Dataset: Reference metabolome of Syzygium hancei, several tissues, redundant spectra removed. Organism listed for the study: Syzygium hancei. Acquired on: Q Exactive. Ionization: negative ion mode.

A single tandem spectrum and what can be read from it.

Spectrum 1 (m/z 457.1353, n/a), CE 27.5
119.0503 <100>(C8H7O-) 457.1356 <84>(C20H25O12- (precursor)) 163.0401 <55>(C9H7O3-) 271.0458 <28>(C11H11O8-) 211.0248 <20>(C9H7O6-) 169.0142 <18>(C7H5O5-) 125.0245 <14>(C6H5O3-) 145.0295 <8>(C9H5O2-) 300.9991 <8> 275.0196 <6> 120.0537 <5> 59.0138 <5>(C2H3O2-) 168.0064 <5> 71.0139 <4>(C3H3O2-) 123.0090 <4> 305.0676 <3>
Which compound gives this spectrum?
Likely formula C20H26O12 ([M-H]-, ion C20H25O12-).
Ranked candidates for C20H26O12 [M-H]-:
- p-Coumaric acid 4-[apiosyl-(1->2)-glucoside], O=C(O)C=Cc1ccc(OC2OC(CO)C(O)C(O)C2OC2OCC(O)(CO)C2O)cc1, p=0.21
- O=C(C=Cc1ccc(O)cc1)OC1OC(COC2OCC(O)(CO)C2O)C(O)C(O)C1O (in silico), p=0.11
- O=C(C=Cc1ccc(O)cc1)OC1OC(COC2OCC(O)C(O)C2O)C(O)C(O)C1O, p=0.05
- other, p=0.63
